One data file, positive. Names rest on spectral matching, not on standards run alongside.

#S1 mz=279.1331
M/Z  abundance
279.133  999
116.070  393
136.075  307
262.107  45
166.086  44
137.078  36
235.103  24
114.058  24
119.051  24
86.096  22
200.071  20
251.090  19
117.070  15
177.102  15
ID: Formula C14H18N2O4, ion [M+H]+. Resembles tyrosyl-proline (NC(Cc1ccc(O)cc1)C(=O)N1CCCC1C(=O)O) but not peak for peak; possibly an isomer. (Organic acids and derivatives / Carboxylic acids and derivatives). It comes off at 54 s.
Fragment ions: 279.133 = C14H19N2O4+ (precursor); 262.107 = C14H16NO4+ loss of NH3; 136.075 = C8H10NO+; 119.051 = C8H7O+; 116.070 = C5H10NO2+; 86.096 = C5H12N+

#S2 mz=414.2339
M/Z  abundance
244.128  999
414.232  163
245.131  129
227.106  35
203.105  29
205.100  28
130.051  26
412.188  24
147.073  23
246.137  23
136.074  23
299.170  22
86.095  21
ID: C18H32N5O6+; most likely C18H31N5O6 as [M+H]+. No structure assigned. Class: Polypeptides. It comes off at 74 s.
Possible structures for C18H31N5O6 [M+H]+ (probability): CCC(C)C(NC(=O)CN)C(=O)N1CCCC1C(=O)NC(CCC(N)=O)C(=O)O (in silico), p=0.11; CC(C)CC(NC(=O)CN)C(=O)N1CCCC1C(=O)NC(CCC(N)=O)C(=O)O (in silico), p=0.05; none of these, p=0.84
Fragment ions: 414.232 = C18H32N5O6+ (precursor); 244.128 = C10H18N3O4+

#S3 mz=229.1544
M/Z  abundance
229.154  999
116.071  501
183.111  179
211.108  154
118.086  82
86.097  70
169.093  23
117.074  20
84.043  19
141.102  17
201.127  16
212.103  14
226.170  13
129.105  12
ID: C11H21N2O3+; most likely C11H20N2O3 as [M+H]+. No structure assigned. Class: Carboxylic acids and derivatives. It comes off at 93 s.
Fragment ions: 229.154 = C11H21N2O3+ (precursor); 183.111 = C9H15N2O2+ loss of C2H6O; 118.086 = C5H12NO2+; 116.071 = C5H10NO2+; 86.097 = C5H12N+

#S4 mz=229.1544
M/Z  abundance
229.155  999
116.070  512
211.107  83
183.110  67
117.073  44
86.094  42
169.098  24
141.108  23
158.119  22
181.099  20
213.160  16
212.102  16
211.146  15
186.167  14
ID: The ion is C11H21N2O3+. Class: Carboxylic acids and derivatives. Possibly formed in the source. It comes off at 96 s.
Fragment ions: 229.155 = C11H21N2O3+ (precursor); 169.098 = C8H13N2O2+ loss of C3H8O; 116.070 = C5H10NO2+

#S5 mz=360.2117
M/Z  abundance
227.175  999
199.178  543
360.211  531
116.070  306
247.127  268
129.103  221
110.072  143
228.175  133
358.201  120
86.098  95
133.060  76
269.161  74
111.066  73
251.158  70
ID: C16H30N3O6+; most likely C16H29N3O6 as [M+H]+. No structure assigned. It comes off at 98 s.
Possible structures for C16H29N3O6 [M+H]+ (probability): Leu-Leu-Asp, CC(C)CC(N)C(=O)NC(CC(C)C)C(=O)NC(CC(=O)O)C(=O)O, p=0.11; Ile-Ile-Asp, CCC(C)C(N)C(=O)NC(C(=O)NC(CC(=O)O)C(=O)O)C(C)CC, p=0.10; Leu-Ile-Asp, CCC(C)C(NC(=O)C(N)CC(C)C)C(=O)NC(CC(=O)O)C(=O)O, p=0.10; Ile-Leu-Asp, CCC(C)C(N)C(=O)NC(CC(C)C)C(=O)NC(CC(=O)O)C(=O)O, p=0.10; none of these, p=0.59
Fragment ions: 360.211 = C16H30N3O6+ (precursor); 251.158 = C10H23N2O5+; 247.127 = C10H19N2O5+; 227.175 = C12H23N2O2+; 199.178 = C11H23N2O+; 133.060 = C4H9N2O3+; 129.103 = C6H13N2O+; 116.070 = C5H10NO2+; 110.072 = C5H8N3+; 86.098 = C5H12N+

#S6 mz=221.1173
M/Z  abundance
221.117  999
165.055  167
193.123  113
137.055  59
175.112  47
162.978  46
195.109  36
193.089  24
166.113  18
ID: C13H17O3+; most likely C13H16O3 as [M+H]+. No structure assigned. It comes off at 345 s.
Possible structures for C13H16O3 [M+H]+ (probability): 8-methoxy-2,2-dimethyl-3,4-dihydrochromene-6-carbaldehyde, COc1cc(C=O)cc2c1OC(C)(C)CC2, p=0.10; 7-methoxy-2,2-dimethyl-3,4-dihydrochromene-6-carbaldehyde, COc1cc2c(cc1C=O)CCC(C)(C)O2, p=0.04; 2-hydroxy-4-methoxy-5-(2-methylbut-3-en-2-yl)benzaldehyde, C=CC(C)(C)c1cc(C=O)c(O)cc1OC, p=0.03; none of these, p=0.83
Fragment ions: 221.117 = C13H17O3+ (precursor); 193.123 = C12H17O2+ loss of CO; 175.112 = C12H15O+ loss of CH2O2; 165.055 = C9H9O3+ loss of C4H8

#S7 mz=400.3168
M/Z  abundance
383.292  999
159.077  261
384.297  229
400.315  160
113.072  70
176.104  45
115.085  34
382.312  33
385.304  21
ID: C21H42N3O4+; most likely C21H41N3O4 as [M+H]+. No structure assigned. Class: Carboxylic acids and derivatives. It comes off at 346 s.
Possible structures for C21H41N3O4 [M+H]+ (probability): Citrulline-C15:0, CCCCCCCCCCCCCCC(=O)NC(CCCNC(N)=O)C(=O)O (in silico), p=0.09; none of these, p=0.91
Fragment ions: 400.315 = C21H42N3O4+ (precursor); 383.292 = C21H39N2O4+ loss of NH3; 159.077 = C6H11N2O3+; 113.072 = C5H9N2O+

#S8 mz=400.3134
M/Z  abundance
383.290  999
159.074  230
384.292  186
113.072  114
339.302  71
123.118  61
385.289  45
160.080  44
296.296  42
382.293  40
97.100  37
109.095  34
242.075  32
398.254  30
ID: C21H42N3O4+; most likely C21H41N3O4 as [M+H]+. No structure assigned. It comes off at 348 s.
Possible structures for C21H41N3O4 [M+H]+ (probability): Citrulline-C15:0, CCCCCCCCCCCCCCC(=O)NC(CCCNC(N)=O)C(=O)O (in silico), p=0.09; none of these, p=0.91
Fragment ions: 383.290 = C21H39N2O4+ loss of NH3; 339.302 = C20H39N2O2+ loss of CH3NO2; 296.296 = C19H38NO+; 159.074 = C6H11N2O3+; 123.118 = C9H15+; 113.072 = C5H9N2O+

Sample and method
Organism or sample type: Staphylococcus epidermidis
Acquired on: maXis
This injection: medium: Tryptic Soy Broth; extract: methanol; setting: healthy human skin isolate; material: bacterial culture supernatant extract
Dataset: Staphylococcus healthy skin isolates
MassIVE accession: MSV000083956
